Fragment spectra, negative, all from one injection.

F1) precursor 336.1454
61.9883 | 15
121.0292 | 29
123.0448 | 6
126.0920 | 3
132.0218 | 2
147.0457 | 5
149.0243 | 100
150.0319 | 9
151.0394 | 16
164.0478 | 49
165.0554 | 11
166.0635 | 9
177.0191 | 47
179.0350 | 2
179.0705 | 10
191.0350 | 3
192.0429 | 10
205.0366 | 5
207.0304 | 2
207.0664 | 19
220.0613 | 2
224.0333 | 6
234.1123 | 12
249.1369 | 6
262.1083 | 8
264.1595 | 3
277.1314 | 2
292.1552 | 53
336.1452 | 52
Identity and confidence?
Best ion formula, uncertain: C17H22NO6-. Collision energy 27.5.
Annotated peaks: 121.0292 = C7H5O2-; 123.0448 = C7H7O2-; 147.0457 = C9H7O2- (C8H15NO4 lost); 149.0243 = C8H5O3- (C9H17NO3 lost); 151.0394 = C8H7O3- (C9H15NO3 lost); 164.0478 = C9H8O3-•; 165.0554 = C9H9O3- (C8H13NO3 lost); 177.0191 = C9H5O4- (C8H17NO2 lost); 179.0705 = C10H11O3- (C7H11NO3 lost); 192.0429 = C10H8O4-•; 207.0664 = C11H11O4- (C6H11NO2 lost); 234.1123 = C13H16NO3- (C4H6O3 lost); 262.1083 = C14H16NO4- (C3H6O2 lost); 292.1552 = C16H22NO4- (CO2 lost); 336.1452 = precursor

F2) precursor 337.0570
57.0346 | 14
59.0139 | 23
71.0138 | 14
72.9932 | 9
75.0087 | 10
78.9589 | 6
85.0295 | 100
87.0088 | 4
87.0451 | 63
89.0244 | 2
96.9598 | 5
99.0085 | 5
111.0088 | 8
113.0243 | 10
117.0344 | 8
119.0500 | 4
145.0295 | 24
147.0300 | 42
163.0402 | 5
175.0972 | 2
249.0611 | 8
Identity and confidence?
C15H13O9-; most likely C15H14O9 as [M-H]-. No structure assigned. Collision energy 27.5.
Candidates for C15H14O9 [M-H]-, with the chance of each: O=C(C=Cc1ccc(O)cc1)OC(C(=O)O)C1OC(=O)C(O)C1O (in silico): 0.07; O=C(O)CC(C(=O)O)C(OC(=O)C=Cc1ccc(O)cc1)C(=O)O: 0.04; O=C(O)CC(CC(=O)O)(OC(=O)C=Cc1ccc(O)cc1)C(=O)O (in silico): 0.04; something else: 0.85
Annotated peaks: 57.0346 = C3H5O-; 59.0139 = C2H3O2-; 71.0138 = C3H3O2-; 72.9932 = C2HO3-; 75.0087 = C2H3O3-; 85.0295 = C4H5O2-; 87.0451 = C4H7O2-; 99.0085 = C4H3O3-; 111.0088 = C5H3O3-; 113.0243 = C5H5O3-; 117.0344 = C8H5O-; 119.0500 = C8H7O-; 145.0295 = C9H5O2- (C6H8O7 lost); 147.0300 = C5H7O5- (C10H6O4 lost); 163.0402 = C9H7O3- (C6H6O6 lost)

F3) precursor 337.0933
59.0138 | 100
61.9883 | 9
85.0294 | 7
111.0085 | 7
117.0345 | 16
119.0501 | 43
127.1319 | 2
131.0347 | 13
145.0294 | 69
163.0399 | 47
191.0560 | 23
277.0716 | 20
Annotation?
The ion is C16H17O8-. Collision energy 27.5.
Annotated peaks: 59.0138 = C2H3O2-; 85.0294 = C4H5O2-; 111.0085 = C5H3O3-; 117.0345 = C8H5O-; 119.0501 = C8H7O-; 131.0347 = C5H7O4-; 145.0294 = C9H5O2- (C7H12O6 lost); 163.0399 = C9H7O3- (C7H10O5 lost); 191.0560 = C7H11O6- (C9H6O2 lost); 277.0716 = C14H13O6- (C2H4O2 lost)

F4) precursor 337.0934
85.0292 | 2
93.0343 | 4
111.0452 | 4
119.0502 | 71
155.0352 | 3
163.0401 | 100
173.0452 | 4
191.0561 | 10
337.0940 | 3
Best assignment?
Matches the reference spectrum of 1,3,4-trihydroxy-5-[(E)-3-(4-hydroxyphenyl)prop-2-enoyl]oxycyclohexane-1-carboxylic acid. Formula C16H18O8, ion [M-H]-, structure O=C(C=Cc1ccc(O)cc1)OC1CC(O)(C(=O)O)CC(O)C1O. Class: Organic oxygen compounds > Organooxygen compounds. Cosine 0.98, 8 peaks. Collision energy 27.5.
Annotated peaks: 85.0292 = C4H5O2-; 93.0343 = C6H5O- from *c1ccc(O)cc1; 111.0452 = C6H7O2-; 119.0502 = C8H7O- from *C=Cc1ccc(O)cc1; 155.0352 = C7H7O4- (C9H10O4 lost); 163.0401 = C9H7O3- coumarate; 173.0452 = C7H9O5- from *C1CC(O)(C(=O)O)CC(O)C1O; 191.0561 = C7H11O6- quinate; 337.0940 = precursor

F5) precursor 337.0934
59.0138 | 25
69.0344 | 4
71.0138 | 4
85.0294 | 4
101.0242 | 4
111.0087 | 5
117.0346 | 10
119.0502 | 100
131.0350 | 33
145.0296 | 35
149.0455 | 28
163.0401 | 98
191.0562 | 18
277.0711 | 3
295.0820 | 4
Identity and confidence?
C16H17O8-; most likely C16H18O8 as [M-H]-. No structure assigned. Collision energy 27.5.
Candidates for C16H18O8 [M-H]-, with the chance of each: O=C(C=Cc1ccc(O)cc1)OC1CC(O)(C(=O)O)CC(O)C1O: 0.17; something else: 0.83
Annotated peaks: 59.0138 = C2H3O2-; 71.0138 = C3H3O2-; 111.0087 = C5H3O3-; 117.0346 = C8H5O-; 119.0502 = C8H7O-; 131.0350 = C5H7O4-; 145.0296 = C9H5O2- (C7H12O6 lost); 149.0455 = C5H9O5- (C11H8O3 lost); 163.0401 = C9H7O3- (C7H10O5 lost); 191.0562 = C7H11O6- (C9H6O2 lost); 295.0820 = C14H15O7- (C2H2O lost)

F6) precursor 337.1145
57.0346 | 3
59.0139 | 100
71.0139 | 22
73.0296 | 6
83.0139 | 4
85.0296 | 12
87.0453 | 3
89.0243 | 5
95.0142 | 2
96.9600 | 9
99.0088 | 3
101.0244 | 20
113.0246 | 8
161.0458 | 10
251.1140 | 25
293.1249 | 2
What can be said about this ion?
The ion is C13H21O10-. Collision energy 27.5.
Annotated peaks: 59.0139 = C2H3O2-; 71.0139 = C3H3O2-; 73.0296 = C3H5O2-; 83.0139 = C4H3O2-; 85.0296 = C4H5O2-; 89.0243 = C3H5O3-; 101.0244 = C4H5O3-; 113.0246 = C5H5O3-; 161.0458 = C6H9O5- (C7H12O5 lost); 251.1140 = C10H19O7- (C3H2O3 lost)

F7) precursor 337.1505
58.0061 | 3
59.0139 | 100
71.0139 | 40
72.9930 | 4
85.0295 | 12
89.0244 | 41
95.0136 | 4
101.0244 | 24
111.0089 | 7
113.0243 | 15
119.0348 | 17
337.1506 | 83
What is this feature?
The ion is C14H25O9-. Collision energy 27.5.
Annotated peaks: 59.0139 = C2H3O2-; 71.0139 = C3H3O2-; 72.9930 = C2HO3-; 85.0295 = C4H5O2-; 89.0244 = C3H5O3-; 101.0244 = C4H5O3-; 111.0089 = C5H3O3-; 113.0243 = C5H5O3-; 119.0348 = C4H7O4-; 337.1506 = precursor

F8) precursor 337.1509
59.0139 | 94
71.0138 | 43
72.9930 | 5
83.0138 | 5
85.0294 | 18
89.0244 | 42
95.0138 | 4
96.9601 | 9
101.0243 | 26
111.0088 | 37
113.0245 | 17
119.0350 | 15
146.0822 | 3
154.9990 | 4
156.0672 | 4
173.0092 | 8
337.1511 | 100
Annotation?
C14H25O9-; most likely C14H26O9 as [M-H]-. No structure assigned. Collision energy 27.5.
Annotated peaks: 59.0139 = C2H3O2-; 71.0138 = C3H3O2-; 72.9930 = C2HO3-; 83.0138 = C4H3O2-; 85.0294 = C4H5O2-; 89.0244 = C3H5O3-; 95.0138 = C5H3O2-; 101.0243 = C4H5O3-; 111.0088 = C5H3O3-; 113.0245 = C5H5O3-; 119.0350 = C4H7O4-; 173.0092 = C6H5O6- (C8H20O3 lost); 337.1511 = precursor

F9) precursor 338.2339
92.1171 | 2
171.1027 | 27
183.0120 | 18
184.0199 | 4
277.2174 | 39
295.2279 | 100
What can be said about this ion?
Best ion formula, uncertain: C19H32NO4-. Collision energy 27.5.
Annotated peaks: 171.1027 = C9H15O3- (C10H17NO lost); 277.2174 = C18H29O2- (CH3NO2 lost); 295.2279 = C18H31O3- (HNCO lost)

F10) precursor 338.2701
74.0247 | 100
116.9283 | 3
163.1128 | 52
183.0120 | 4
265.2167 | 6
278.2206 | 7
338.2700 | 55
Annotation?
C20H36NO3-; most likely C20H37NO3 as [M-H]-. No structure assigned. Collision energy 27.5.
Annotated peaks: 74.0247 = C2H4NO2-; 163.1128 = C11H15O- (C9H21NO2 lost); 265.2167 = C17H29O2- (C3H7NO lost); 338.2700 = precursor

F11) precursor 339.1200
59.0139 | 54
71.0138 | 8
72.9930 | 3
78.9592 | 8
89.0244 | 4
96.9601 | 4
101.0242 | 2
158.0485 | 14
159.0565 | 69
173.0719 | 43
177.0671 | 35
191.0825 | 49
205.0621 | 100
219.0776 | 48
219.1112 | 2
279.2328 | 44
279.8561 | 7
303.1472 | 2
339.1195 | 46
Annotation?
C15H19N2O7-; most likely C15H20N2O7 as [M-H]-. No structure assigned. Likely class: Diazanaphthalenes. Collision energy 27.5.
Candidates for C15H20N2O7 [M-H]-, with the chance of each: Cc1cc2[nH]c(=O)c(=O)n(CC(O)C(O)C(O)CO)c2cc1CO (in silico): 0.09; Cc1cc2c(cc1CO)[nH]c(=O)c(=O)n2CC(O)C(O)C(O)CO (in silico): 0.03; something else: 0.88
Annotated peaks: 59.0139 = C2H3O2-; 71.0138 = C3H3O2-; 158.0485 = C9H6N2O-•; 159.0565 = C9H7N2O- (C6H12O6 lost); 173.0719 = C10H9N2O- (C5H10O6 lost); 177.0671 = C9H9N2O2- (C6H10O5 lost); 191.0825 = C10H11N2O2- (C5H8O5 lost); 205.0621 = C10H9N2O3- (C5H10O4 lost); 219.0776 = C11H11N2O3- (C4H8O4 lost); 339.1195 = precursor

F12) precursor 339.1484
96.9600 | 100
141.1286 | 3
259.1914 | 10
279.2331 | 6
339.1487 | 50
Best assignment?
Best ion formula, uncertain: C14H27O7S-. Collision energy 27.5.
Annotated peaks: 96.9600 = HO4S-; 259.1914 = C14H27O4- (SO3 lost); 339.1487 = precursor

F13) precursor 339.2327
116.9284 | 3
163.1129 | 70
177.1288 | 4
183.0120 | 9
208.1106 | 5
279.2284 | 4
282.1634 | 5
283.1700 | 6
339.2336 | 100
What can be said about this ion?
C23H31O2-; most likely C23H32O2 as [M-H]-. No structure assigned. Collision energy 27.5.
Candidates for C23H32O2 [M-H]-, with the chance of each: 2,2`-Methylenebis(6-tert-butyl-p-cresol), Cc1cc(Cc2cc(C)cc(C(C)(C)C)c2O)c(O)c(C(C)(C)C)c1: 0.22; Cc1cc(O)c(C(C)(C)C)cc1Cc1cc(C(C)(C)C)c(O)cc1C: 0.10; Cc1ccc(Cc2ccc(C)c(O)c2C(C)(C)C)c(C(C)(C)C)c1O: 0.09; Cc1cc(Cc2cc(C)c(O)c(C(C)(C)C)c2)cc(C(C)(C)C)c1O: 0.04; 2-[(2-hydroxy-5-pentylphenyl)methyl]-4-pentylphenol, CCCCCc1ccc(O)c(Cc2cc(CCCCC)ccc2O)c1: 0.04; something else: 0.51
Annotated peaks: 163.1129 = C11H15O- (C12H16O lost); 177.1288 = C12H17O- (C11H14O lost); 283.1700 = C19H23O2- (C4H8 lost); 339.2336 = precursor

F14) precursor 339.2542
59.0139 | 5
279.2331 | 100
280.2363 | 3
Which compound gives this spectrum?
The ion is C20H35O4-. Collision energy 27.5.
Annotated peaks: 59.0139 = C2H3O2-; 279.2331 = C18H31O2- (C2H4O2 lost)

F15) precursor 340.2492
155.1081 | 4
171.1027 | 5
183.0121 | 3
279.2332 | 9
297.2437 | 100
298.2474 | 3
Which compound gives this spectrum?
C19H34NO4-; most likely C19H35NO4 as [M-H]-. No structure assigned. Collision energy 27.5.
Candidates for C19H35NO4 [M-H]-, with the chance of each: 12-carbamoyloxyoctadec-9-enoic acid, CCCCCCC(CC=CCCCCCCCC(=O)O)OC(N)=O: 0.48; CCCCCCC=CCC(CCCCCCCC(=O)O)OC(N)=O (in silico): 0.03; something else: 0.49
Annotated peaks: 155.1081 = C9H15O2- (C10H19NO2 lost); 171.1027 = C9H15O3- (C10H19NO lost); 279.2332 = C18H31O2- (CH3NO2 lost); 297.2437 = C18H33O3- (HNCO lost)

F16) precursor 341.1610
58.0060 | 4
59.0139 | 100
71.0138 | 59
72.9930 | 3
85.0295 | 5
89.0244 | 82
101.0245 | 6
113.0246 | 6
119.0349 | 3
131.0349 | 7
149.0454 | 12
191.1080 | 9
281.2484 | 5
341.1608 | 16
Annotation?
C17H25O7-; most likely C17H26O7 as [M-H]-. No structure assigned. Collision energy 27.5.
Annotated peaks: 59.0139 = C2H3O2-; 71.0138 = C3H3O2-; 85.0295 = C4H5O2-; 89.0244 = C3H5O3-; 101.0245 = C4H5O3-; 113.0246 = C5H5O3-; 131.0349 = C5H7O4-; 149.0454 = C5H9O5- (C12H16O2 lost); 191.1080 = C12H15O2- (C5H10O5 lost); 341.1608 = precursor

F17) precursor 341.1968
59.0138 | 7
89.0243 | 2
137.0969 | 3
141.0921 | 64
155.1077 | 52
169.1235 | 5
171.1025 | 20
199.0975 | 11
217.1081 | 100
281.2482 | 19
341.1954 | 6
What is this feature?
C18H29O6-; most likely C18H30O6 as [M-H]-. No structure assigned. Collision energy 27.5.
Annotated peaks: 59.0138 = C2H3O2-; 141.0921 = C8H13O2-; 155.1077 = C9H15O2- (C9H14O4 lost); 169.1235 = C10H17O2- (C8H12O4 lost); 171.1025 = C9H15O3- (C9H14O3 lost); 199.0975 = C10H15O4- (C8H14O2 lost); 217.1081 = C10H17O5- (C8H12O lost); 341.1954 = precursor

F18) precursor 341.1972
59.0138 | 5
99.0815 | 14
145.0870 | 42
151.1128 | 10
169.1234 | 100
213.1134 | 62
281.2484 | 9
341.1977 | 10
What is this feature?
C18H29O6-; most likely C18H30O6 as [M-H]-. No structure assigned. Collision energy 27.5.
Annotated peaks: 59.0138 = C2H3O2-; 99.0815 = C6H11O-; 145.0870 = C7H13O3- (C11H16O3 lost); 151.1128 = C10H15O- (C8H14O5 lost); 169.1234 = C10H17O2- (C8H12O4 lost); 213.1134 = C11H17O4- (C7H12O2 lost); 341.1977 = precursor

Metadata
Source given for the study: Zea mays
Mass spectrometer: Q Exactive
Data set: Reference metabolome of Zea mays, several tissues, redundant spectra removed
